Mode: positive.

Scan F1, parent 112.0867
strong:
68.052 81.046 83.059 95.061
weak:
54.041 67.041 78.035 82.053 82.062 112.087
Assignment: Ion C5H10N3+, likely [M+H]+ of C5H9N3; structure open. Class: Organonitrogen compounds. Eluted at 1.3 min.
Peak formulas, by exact mass: 83.059 = C4H7N2+ loss of CH3N | 95.061 = C5H7N2+ loss of NH3 | 112.087 = C5H10N3+ (precursor)

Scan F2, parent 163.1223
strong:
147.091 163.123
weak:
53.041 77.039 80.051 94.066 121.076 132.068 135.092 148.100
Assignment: Ion C10H15N2+, likely [M+H]+ of C10H14N2; structure open. Class: Diazines. Eluted at 1.5 min.
Peak formulas, by exact mass: 77.039 = C6H5+ loss of C4H10N2 | 80.051 = C5H6N+ loss of C5H9N | 94.066 = C6H8N+ loss of C4H7N | 121.076 = C7H9N2+ loss of C3H6 | 135.092 = C8H11N2+ loss of C2H4 | 147.091 = C9H11N2+ loss of CH4 | 148.100 = C9H12N2+• | 163.123 = C10H15N2+ (precursor)

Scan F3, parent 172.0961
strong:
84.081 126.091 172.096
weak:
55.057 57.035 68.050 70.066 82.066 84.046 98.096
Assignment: Ion C8H14NO3+, likely [M+H]+ of C8H13NO3; structure open. Eluted at 1.4 min.
Peak formulas, by exact mass: 68.050 = C4H6N+ loss of C4H8O3 | 70.066 = C4H8N+ loss of C4H6O3 | 82.066 = C5H8N+ loss of C3H6O3 | 84.081 = C5H10N+ loss of C3H4O3 | 98.096 = C6H12N+ loss of C2H2O3 | 126.091 = C7H12NO+ loss of CH2O2 | 172.096 = C8H14NO3+ (precursor)

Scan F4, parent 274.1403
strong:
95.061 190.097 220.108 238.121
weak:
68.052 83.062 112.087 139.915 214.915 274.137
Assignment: Ion C11H20N3O5+, likely [M+H]+ of C11H19N3O5; structure open. Eluted at 1.2 min.
Peak formulas, by exact mass: 95.061 = C5H7N2+ loss of C6H13NO5 | 112.087 = C5H10N3+ loss of C6H10O5 | 190.097 = C10H12N3O+ loss of CH8O4 | 220.108 = C11H14N3O2+ loss of 3 H2O | 238.121 = C11H16N3O3+ loss of 2 H2O | 274.137 = C11H20N3O5+ (precursor)
Possible structures for C11H19N3O5 [M+H]+ (probability): O=CC(NCCc1c[nH]cn1)C(O)C(O)C(O)CO (in silico), p=8% | O=C(CNCCc1cnc[nH]1)C(O)C(O)C(O)CO (in silico), p=5% | none of these, p=87%

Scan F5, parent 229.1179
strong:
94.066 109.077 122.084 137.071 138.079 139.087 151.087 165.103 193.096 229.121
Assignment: Ion C10H17N2O4+, likely [M+H]+ of C10H16N2O4; structure open. Eluted at 1.8 min.
Peak formulas, by exact mass: 94.066 = C6H8N+ loss of C4H9NO4 | 109.077 = C6H9N2+ loss of C4H8O4 | 122.084 = C7H10N2+• | 137.071 = C7H9N2O+ loss of C3H8O3 | 138.079 = C7H10N2O+• | 139.087 = C7H11N2O+ loss of C3H6O3 | 151.087 = C8H11N2O+ loss of C2H6O3 | 165.103 = C9H13N2O+ loss of CH2O2 + H2O | 229.121 = C10H17N2O4+ (precursor)
Possible structures for C10H16N2O4 [M+H]+ (probability): 1-(5,6-dimethylpyrazin-2-yl)butane-1,2,3,4-tetrol, Cc1ncc(C(O)C(O)C(O)CO)nc1C, p=19% | none of these, p=81%

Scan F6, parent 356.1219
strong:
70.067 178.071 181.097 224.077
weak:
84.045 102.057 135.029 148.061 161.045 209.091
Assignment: Ion C13H18N5O7+, likely [M+H]+ of C13H17N5O7; structure open. Eluted at 1.8 min.
Peak formulas, by exact mass: 84.045 = C4H6NO+ | 135.029 = C4H7O5+ | 181.097 = C9H13N2O2+ loss of C4H5N3O5

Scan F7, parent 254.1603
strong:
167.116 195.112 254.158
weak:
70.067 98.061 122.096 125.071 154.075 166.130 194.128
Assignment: The ion is C11H20N5O2+. Eluted at 1.6 min.
Peak formulas, by exact mass: 98.061 = C5H8NO+ loss of C6H12N4O | 122.096 = C8H12N+ loss of C3H8N4O2 | 125.071 = C6H9N2O+ loss of C5H11N3O | 167.116 = C7H13N5+• | 194.128 = C10H16N3O+ loss of CH4N2O | 195.112 = C10H15N2O2+ loss of CH5N3

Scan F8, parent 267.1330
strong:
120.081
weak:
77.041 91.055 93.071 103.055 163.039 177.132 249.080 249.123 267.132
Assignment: Ion C13H19N2O4+, likely [M+H]+ of C13H18N2O4; structure open. Eluted at 1.8 min.
Peak formulas, by exact mass: 91.055 = C7H7+ loss of C6H12N2O4 | 93.071 = C7H9+ loss of C6H10N2O4 | 103.055 = C8H7+ loss of C5H12N2O4 | 120.081 = C8H10N+ loss of C5H9NO4 | 163.039 = C9H7O3+ loss of C4H12N2O | 249.123 = C13H17N2O3+ loss of H2O | 267.132 = C13H19N2O4+ (precursor)

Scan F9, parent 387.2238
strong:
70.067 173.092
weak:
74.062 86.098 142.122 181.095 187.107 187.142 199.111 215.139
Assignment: Ion C17H31N4O6+, likely [M+H]+ of C17H30N4O6; structure open. Eluted at 1.8 min.
Peak formulas, by exact mass: 142.122 = C8H16NO+ | 173.092 = C7H13N2O3+ | 187.107 = C8H15N2O3+ | 215.139 = C10H19N2O3+ loss of C7H12N2O3

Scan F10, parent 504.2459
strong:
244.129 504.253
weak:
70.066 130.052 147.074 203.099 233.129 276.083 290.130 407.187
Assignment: Ion C24H34N5O7+, likely [M+H]+ of C24H33N5O7; structure open. Eluted at 1.9 min.
Peak formulas, by exact mass: 70.066 = C4H8N+ | 130.052 = C8H6N2+• | 233.129 = C13H17N2O2+ | 244.129 = C10H18N3O4+ | 290.130 = C20H18O2+•
Possible structures for C24H33N5O7 [M+H]+ (probability): NC(=O)CCC(NC(=O)C1CCCN1C(=O)C(Cc1ccc(O)cc1)NC(=O)C1CCCN1)C(=O)O (in silico), p=23% | none of these, p=77%

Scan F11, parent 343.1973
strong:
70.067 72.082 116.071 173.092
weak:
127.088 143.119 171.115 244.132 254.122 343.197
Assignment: Ion C15H27N4O5+, likely [M+H]+ of C15H26N4O5; structure open. Eluted at 1.8 min.
Peak formulas, by exact mass: 72.082 = C4H10N+ | 116.071 = C5H10NO2+ | 143.119 = C7H15N2O+ | 173.092 = C7H13N2O3+ loss of C8H14N2O2 | 343.197 = C15H27N4O5+ (precursor)

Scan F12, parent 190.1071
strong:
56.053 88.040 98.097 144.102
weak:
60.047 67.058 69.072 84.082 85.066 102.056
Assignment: The ion is C8H16NO4+. Class: Carboxylic acids and derivatives. Eluted at 1.7 min.
Peak formulas, by exact mass: 84.082 = C5H10N+ loss of C3H6O4 | 85.066 = C5H9O+ loss of C3H7NO3 | 88.040 = C3H6NO2+ loss of C5H10O2 | 98.097 = C6H12N+ loss of C2H4O4 | 144.102 = C7H14NO2+ loss of CH2O2

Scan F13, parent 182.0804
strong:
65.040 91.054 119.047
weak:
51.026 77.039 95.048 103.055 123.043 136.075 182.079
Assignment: Putatively Tyrosine (C9H11NO3, [M+H]+): NC(Cc1ccc(O)cc1)C(=O)O Stereochemistry is not determined. Eluted at 1.8 min.
Peak formulas, by exact mass: 77.039 = C6H5+ phenyl | 91.054 = C7H7+ benzyl/tropylium | 95.048 = C6H7O+ loss of C3H5NO2 | 103.055 = C8H7+ loss of CH5NO3 | 123.043 = C7H7O2+ loss of C2H5NO | 182.079 = C9H12NO3+ (precursor)

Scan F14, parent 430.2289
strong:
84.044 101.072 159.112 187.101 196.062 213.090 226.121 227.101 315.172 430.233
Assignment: Ion C18H32N5O7+, likely [M+H]+ of C18H31N5O7; structure open. Eluted at 1.9 min.
Peak formulas, by exact mass: 84.044 = C4H6NO+ | 101.072 = C4H9N2O+ | 315.172 = C16H21N5O2+• | 430.233 = C18H32N5O7+ (precursor)

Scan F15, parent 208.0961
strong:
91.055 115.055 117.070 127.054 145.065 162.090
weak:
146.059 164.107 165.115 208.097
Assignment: Ion C11H14NO3+, likely [M+H]+ of C11H13NO3; structure open. Eluted at 1.7 min.
Peak formulas, by exact mass: 91.055 = C7H7+ loss of C4H7NO3 | 115.055 = C9H7+ loss of C2H7NO3 | 117.070 = C9H9+ loss of C2H5NO3 | 127.054 = C10H7+ loss of CH7NO3 | 145.065 = C10H9O+ loss of CH5NO2 | 162.090 = C10H12NO+ loss of CH2O2 | 164.107 = C10H14NO+ loss of CO2 | 208.097 = C11H14NO3+ (precursor)

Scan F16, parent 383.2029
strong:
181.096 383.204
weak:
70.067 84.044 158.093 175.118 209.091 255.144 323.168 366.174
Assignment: Ion C16H27N6O5+, likely [M+H]+ of C16H26N6O5; structure open. Class: Polypeptides. Eluted at 1.5 min.
Peak formulas, by exact mass: 84.044 = C4H6NO+ | 158.093 = C6H12N3O2+ | 175.118 = C6H15N4O2+ | 209.091 = C10H13N2O3+ loss of C6H14N4O2 | 255.144 = C11H19N4O3+ loss of C5H8N2O2 | 383.204 = C16H27N6O5+ (precursor)
Possible structures for C16H26N6O5 [M+H]+ (probability): PyroGlu-Pro-Arg, NC(N)=NCCCC(NC(=O)C1CCCN1C(=O)C1CCC(=O)N1)C(=O)O, p=47% | none of these, p=53%

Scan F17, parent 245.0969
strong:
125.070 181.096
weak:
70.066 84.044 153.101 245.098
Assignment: Ion C10H17N2O3S+, likely [M+H]+ of C10H16N2O3S; structure open. Eluted at 1.8 min.
Peak formulas, by exact mass: 84.044 = C4H6NO+ loss of C6H11NO2S | 181.096 = C9H13N2O2+ loss of CH4OS | 245.098 = C10H17N2O3S+ (precursor)
Possible structures for C10H16N2O3S [M+H]+ (probability): Cyclo(L-Pro-OMet), C[S+]([O-])CCC1NC(=O)C2CCCN2C1=O, p=49% | none of these, p=51%

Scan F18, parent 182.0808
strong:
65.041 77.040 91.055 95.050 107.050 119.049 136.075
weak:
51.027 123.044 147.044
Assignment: Putatively Tyrosine (C9H11NO3, [M+H]+): NC(Cc1ccc(O)cc1)C(=O)O. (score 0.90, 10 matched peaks). Eluted at 1.4 min.
Peak formulas, by exact mass: 91.055 = C7H7+ benzyl/tropylium | 95.050 = C6H7O+ loss of C3H5NO2 | 107.050 = C7H7O+ hydroxybenzyl | 119.049 = C8H7O+ loss of CH5NO2 | 123.044 = C7H7O2+ loss of C2H5NO | 136.075 = C8H10NO+ tyrosine immonium | 147.044 = C9H7O2+ loss of H2O + NH3

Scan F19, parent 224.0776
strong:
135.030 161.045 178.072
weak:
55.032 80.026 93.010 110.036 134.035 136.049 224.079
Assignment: Ion C8H10N5O3+, likely [M+H]+ of C8H9N5O3; structure open. Eluted at 1.6 min.
Peak formulas, by exact mass: 110.036 = C4H4N3O+ loss of C4H6N2O2 | 134.035 = C6H4N3O+ loss of C2H6N2O2 | 135.030 = C5H3N4O+ loss of C3H7NO2 | 161.045 = C7H5N4O+ loss of CH5NO2 | 178.072 = C7H8N5O+ loss of CH2O2 | 224.079 = C8H10N5O3+ (precursor)
Possible structures for C8H9N5O3 [M+H]+ (probability): 2-[(6-oxo-1,7-dihydropurin-2-yl)amino]propanoic acid, CC(Nc1nc2nc[nH]c2c(=O)[nH]1)C(=O)O, p=34% | CC1(O)Nc2nc3nc[nH]c3c(=O)n2C1O, p=4% | none of these, p=62%

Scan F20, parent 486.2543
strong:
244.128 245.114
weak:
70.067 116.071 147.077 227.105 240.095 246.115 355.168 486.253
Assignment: Ion C21H36N5O8+, likely [M+H]+ of C21H35N5O8; structure open. Eluted at 1.8 min.
Peak formulas, by exact mass: 116.071 = C5H10NO2+ | 147.077 = C5H11N2O3+ | 227.105 = C13H13N3O+• | 244.128 = C10H18N3O4+ | 245.114 = C10H17N2O5+ | 355.168 = C20H23N2O4+ loss of CH13N3O4 | 486.253 = C21H36N5O8+ (precursor)

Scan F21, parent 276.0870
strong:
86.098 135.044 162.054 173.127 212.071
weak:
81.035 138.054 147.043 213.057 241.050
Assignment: Ion C14H14NO5+, likely [M+H]+ of C14H13NO5; structure open. Eluted at 1.9 min.
Peak formulas, by exact mass: 81.035 = C5H5O+ loss of C9H9NO4 | 135.044 = C8H7O2+ loss of C6H7NO3 | 138.054 = C7H8NO2+ loss of C7H6O3 | 147.043 = C9H7O2+ loss of C5H7NO3 | 162.054 = C9H8NO2+ loss of C5H6O3 | 212.071 = C13H10NO2+ loss of CH2O2 + H2O | 241.050 = C14H9O4+ loss of H2O + NH3

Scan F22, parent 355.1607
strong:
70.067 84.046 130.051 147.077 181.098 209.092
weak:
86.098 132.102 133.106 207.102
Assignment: Ion C15H23N4O6+, likely [M+H]+ of C15H22N4O6; structure open. Eluted at 1.7 min.
Peak formulas, by exact mass: 130.051 = C5H8NO3+ | 132.102 = C6H14NO2+ | 147.077 = C5H11N2O3+ | 181.098 = C9H13N2O2+ loss of C6H10N2O4 | 207.102 = C12H15O3+ loss of C3H8N4O3 | 209.092 = C10H13N2O3+ loss of C5H10N2O3
Possible structures (probability): Glu-Pro-Gln, NC(=O)CCC(NC(=O)C1CCCN1C(=O)C(N)CCC(=O)O)C(=O)O as [M+H-H2O]+, p=19% | NC(=O)CCC(NC(=O)C1CCCN1C(=O)C1CCC(=O)N1)C(=O)O as [M+H]+ (in silico), p=15% | none of these, p=66%

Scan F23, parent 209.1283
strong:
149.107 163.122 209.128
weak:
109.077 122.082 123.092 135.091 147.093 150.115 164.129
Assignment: The ion is C11H17N2O2+. Eluted at 1.8 min.
Peak formulas, by exact mass: 109.077 = C6H9N2+ loss of C5H8O2 | 123.092 = C7H11N2+ loss of C4H6O2 | 135.091 = C8H11N2+ loss of C3H6O2 | 147.093 = C9H11N2+ loss of C2H6O2 | 149.107 = C9H13N2+ loss of C2H4O2 | 150.115 = C9H14N2+• | 163.122 = C10H15N2+ loss of CH2O2 | 209.128 = C11H17N2O2+ (precursor)

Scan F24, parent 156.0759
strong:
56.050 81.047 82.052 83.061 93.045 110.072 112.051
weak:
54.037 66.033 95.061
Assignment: histidine, C6H9N3O2, [M+H]+, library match (level 2). SMILES NC(Cc1cnc[nH]1)C(=O)O. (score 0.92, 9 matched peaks). Eluted at 1.3 min.
Peak formulas, by exact mass: 56.050 = C3H6N+ loss of C3H4N2O2 | 66.033 = C4H4N+ loss of C2H6N2O2 | 83.061 = C4H7N2+ loss of C2H3NO2 | 93.045 = C5H5N2+ loss of CH5NO2 | 95.061 = C5H7N2+ loss of CH3NO2 | 110.072 = C5H8N3+ histidine immonium

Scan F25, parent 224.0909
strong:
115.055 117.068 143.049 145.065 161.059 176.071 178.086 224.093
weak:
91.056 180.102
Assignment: Ion C11H14NO4+, likely [M+H]+ of C11H13NO4; structure open. Eluted at 1.4 min.
Peak formulas, by exact mass: 115.055 = C9H7+ loss of C2H7NO4 | 143.049 = C10H7O+ loss of CH7NO3 | 145.065 = C10H9O+ loss of CH5NO3 | 161.059 = C10H9O2+ loss of CH5NO2 | 176.071 = C10H10NO2+ loss of CH4O2 | 178.086 = C10H12NO2+ loss of CH2O2 | 180.102 = C10H14NO2+ loss of CO2 | 224.093 = C11H14NO4+ (precursor)
Possible structures for C11H13NO4 [M+H]+ (probability): CC1(C(=O)O)NCCc2cc(O)c(O)cc21, p=33% | CC1NC(C(=O)O)Cc2cc(O)c(O)cc21, p=17% | none of these, p=50%

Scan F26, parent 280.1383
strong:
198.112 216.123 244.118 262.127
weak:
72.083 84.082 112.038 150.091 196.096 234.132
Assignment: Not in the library, but it fragments like a known compound (CC(C)(C)C(N)C(=O)OCC(=O)C(O)C(O)C(O)CO) offset by -14.0157 = -CH2. 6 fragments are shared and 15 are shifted. So [M+H]+ of C11H21NO7. Likely change: one CH2 fewer (demethylated form or lower homolog). The scaffold is a hypothesis. Eluted at 1.4 min.
Peak formulas, by exact mass: 84.082 = C5H10N+ loss of C6H12O7 | 150.091 = C9H12NO+ loss of C2H10O6 | 196.096 = C10H14NO3+ loss of CH8O4 | 198.112 = C10H16NO3+ loss of CH6O4 | 216.123 = C10H18NO4+ loss of CH2O2 + H2O | 244.118 = C11H18NO5+ loss of 2 H2O | 262.127 = C11H20NO6+ loss of H2O

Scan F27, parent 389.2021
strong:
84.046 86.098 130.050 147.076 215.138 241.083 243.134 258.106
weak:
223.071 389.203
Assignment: Ion C16H29N4O7+, likely [M+H]+ of C16H28N4O7; structure open. Eluted at 1.5 min.
Peak formulas, by exact mass: 84.046 = C4H6NO+ | 86.098 = C5H12N+ | 130.050 = C5H8NO3+ | 147.076 = C5H11N2O3+ | 215.138 = C10H19N2O3+ loss of C6H10N2O4 | 241.083 = C10H13N2O5+ loss of C6H16N2O2 | 243.134 = C11H19N2O4+ loss of C5H10N2O3 | 389.203 = C16H29N4O7+ (precursor)
Possible structures for C16H28N4O7 [M+H]+ (probability): Glu-Gln-Leu, CC(C)CC(NC(=O)C(CCC(N)=O)NC(=O)C(N)CCC(=O)O)C(=O)O, p=5% | Leu-Glu-Gln, CC(C)CC(N)C(=O)NC(CCC(=O)O)C(=O)NC(CCC(N)=O)C(=O)O, p=5% | none of these, p=90%

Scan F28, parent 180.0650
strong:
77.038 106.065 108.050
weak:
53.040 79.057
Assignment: Ion C9H10NO3+, likely [M+H]+ of C9H9NO3; structure open. Eluted at 0.2 min.
Peak formulas, by exact mass: 77.038 = C6H5+ loss of C3H5NO3 | 106.065 = C7H8N+ loss of C2H2O3

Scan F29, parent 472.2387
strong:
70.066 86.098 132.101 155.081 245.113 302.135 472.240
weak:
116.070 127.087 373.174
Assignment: Ion C20H34N5O8+, likely [M+H]+ of C20H33N5O8; structure open. Eluted at 1.7 min.
Peak formulas, by exact mass: 70.066 = C4H8N+ | 116.070 = C5H10NO2+ | 127.087 = C6H11N2O+ | 132.101 = C6H14NO2+ | 155.081 = C7H11N2O2+ | 245.113 = C10H17N2O5+ | 302.135 = C12H20N3O6+ loss of C8H14N2O2 | 373.174 = C15H25N4O7+ loss of C5H9NO | 472.240 = C20H34N5O8+ (precursor)

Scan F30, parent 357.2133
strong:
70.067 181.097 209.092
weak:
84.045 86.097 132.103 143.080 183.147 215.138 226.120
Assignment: Ion C16H29N4O5+, likely [M+H]+ of C16H28N4O5; structure open. Eluted at 1.6 min.
Peak formulas, by exact mass: 84.045 = C4H6NO+ | 86.097 = C5H12N+ | 132.103 = C6H14NO2+ | 181.097 = C9H13N2O2+ loss of C7H16N2O3 | 209.092 = C10H13N2O3+ loss of C6H16N2O2 | 215.138 = C10H19N2O3+ loss of C6H10N2O2 | 226.120 = C10H16N3O3+ loss of C6H13NO2

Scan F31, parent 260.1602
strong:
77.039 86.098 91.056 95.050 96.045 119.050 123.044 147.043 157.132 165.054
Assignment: Ion C11H22N3O4+, likely [M+H]+ of C11H21N3O4; structure open. Eluted at 1.9 min.
Peak formulas, by exact mass: 77.039 = C6H5+ loss of C5H17N3O4 | 91.056 = C7H7+ loss of C4H15N3O4 | 95.050 = C6H7O+ loss of C5H15N3O3 | 96.045 = C5H6NO+ loss of C6H16N2O3 | 119.050 = C8H7O+ loss of C3H15N3O3 | 123.044 = C7H7O2+ loss of C4H15N3O2

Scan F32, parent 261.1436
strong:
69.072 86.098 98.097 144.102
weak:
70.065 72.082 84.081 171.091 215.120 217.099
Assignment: Ion C11H21N2O5+, likely [M+H]+ of C11H20N2O5; structure open. Eluted at 1.8 min.
Peak formulas, by exact mass: 70.065 = C4H8N+ loss of C7H13NO5 | 84.081 = C5H10N+ loss of C6H11NO5 | 98.097 = C6H12N+ loss of C5H9NO5 | 144.102 = C7H14NO2+ loss of C4H7NO3 | 171.091 = C11H11N2+ loss of H10O5

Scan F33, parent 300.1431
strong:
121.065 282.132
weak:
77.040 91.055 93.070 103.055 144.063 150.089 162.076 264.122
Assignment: Ion C14H22NO6+, likely [M+H]+ of C14H21NO6; structure open. Eluted at 1.6 min.
Peak formulas, by exact mass: 91.055 = C7H7+ | 93.070 = C7H9+ | 103.055 = C8H7+ loss of C6H15NO6 | 121.065 = C8H9O+ loss of C6H13NO5 | 162.076 = C6H12NO4+ loss of C8H10O2 | 264.122 = C14H18NO4+ loss of 2 H2O
Possible structures for C14H21NO6 [M+H]+ (probability): Oc1ccc(CCNCC2(O)OCC(O)C(O)C2O)cc1 (in silico), p=6% | OCC1OC(O)(CNCCc2ccc(O)cc2)C(O)C1O (in silico), p=5% | none of these, p=89%

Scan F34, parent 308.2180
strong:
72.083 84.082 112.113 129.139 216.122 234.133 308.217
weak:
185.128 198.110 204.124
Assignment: Ion C13H30N3O5+, likely [M+H]+ of C13H29N3O5; structure open. Eluted at 1.1 min.
Peak formulas, by exact mass: 84.082 = C5H10N+ | 112.113 = C7H14N+ loss of C6H16N2O5 | 129.139 = C7H17N2+ loss of C6H13NO5 | 198.110 = C5H16N3O5+ loss of C8H14 | 204.124 = C9H18NO4+ loss of C4H12N2O | 216.122 = C10H18NO4+ loss of C3H12N2O | 234.133 = C10H20NO5+ loss of C3H10N2 | 308.217 = C13H30N3O5+ (precursor)

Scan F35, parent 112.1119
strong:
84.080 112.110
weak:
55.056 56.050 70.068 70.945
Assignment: The ion is C7H14N+. May be an in-source fragment. Eluted at 1.1 min.
Peak formulas, by exact mass: 56.050 = C3H6N+ loss of C4H8 | 84.080 = C5H10N+ loss of C2H4

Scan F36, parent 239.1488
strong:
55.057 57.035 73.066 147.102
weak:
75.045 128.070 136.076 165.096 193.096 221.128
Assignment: Ion C10H23O6+, likely [M+H]+ of C10H22O6; structure open. Eluted at 1.9 min.
Peak formulas, by exact mass: 73.066 = C4H9O+ loss of C6H14O5 | 75.045 = C3H7O2+ loss of C7H16O4 | 147.102 = C7H15O3+ loss of C3H8O3
Possible structures for C10H22O6 [M+H]+ (probability): 3-[4-(2,3-dihydroxypropoxy)butoxy]propane-1,2-diol, OCC(O)COCCCCOCC(O)CO, p=43% | CC(COC(CO)CO)COC(CO)CO, p=7% | CC(COCC(O)CO)COCC(O)CO, p=4% | 3-[2-hydroxy-3-(2-hydroxybutoxy)propoxy]propane-1,2-diol, CCC(O)COCC(O)COCC(O)CO, p=3% | none of these, p=43%

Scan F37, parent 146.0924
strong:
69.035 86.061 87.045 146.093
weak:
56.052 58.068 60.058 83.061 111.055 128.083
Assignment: Neutral formula C5H11N3O2 ([M+H]+); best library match 4-guanidinobutanoic acid, SMILES N=C(N)NCCCC(=O)O. Regioisomers cannot be ruled out by MS2. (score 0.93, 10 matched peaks). Eluted at 1.3 min.
Peak formulas, by exact mass: 69.035 = C4H5O+ loss of CH7N3O | 83.061 = C4H7N2+ loss of CH5NO2 | 86.061 = C4H8NO+ loss of CH4N2O | 87.045 = C4H7O2+ loss of CH5N3 | 111.055 = C5H7N2O+ loss of H2O + NH3 | 146.093 = C5H12N3O2+ (precursor)

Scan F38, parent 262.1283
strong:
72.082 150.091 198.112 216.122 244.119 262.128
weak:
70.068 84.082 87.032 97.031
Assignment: The ion is C11H20NO6+. Eluted at 1.4 min.
Peak formulas, by exact mass: 72.082 = C4H10N+ loss of C7H10O6 | 84.082 = C5H10N+ loss of C6H10O6 | 150.091 = C9H12NO+ loss of C2H8O5 | 198.112 = C10H16NO3+ loss of CH2O2 + H2O | 216.122 = C10H18NO4+ loss of CH2O2 | 244.119 = C11H18NO5+ loss of H2O | 262.128 = C11H20NO6+ (precursor)
Possible structures for C11H21NO7 [M+H-H2O]+ (probability): N-(1-Deoxy-1-fructosyl)valine, CC(C)C(NCC1(O)OC(CO)C(O)C1O)C(=O)O, p=15% | CC(C)C(NCC(=O)C(O)C(O)C(O)CO)C(=O)O, p=10% | N-(1-deoxy-fructopyranos-1-yl)-valine betaine, CC(C)C(NCC1(O)OCC(O)C(O)C1O)C(=O)O, p=4% | none of these, p=71%

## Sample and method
Source given for the study: vinegar
Instrument: Agilent 5977B,  TripleTOF5600
Run details: material: commercial vinegar
Data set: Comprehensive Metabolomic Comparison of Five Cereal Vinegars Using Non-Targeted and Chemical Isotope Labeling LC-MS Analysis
Tags: GC-MS, LC-MS
Repository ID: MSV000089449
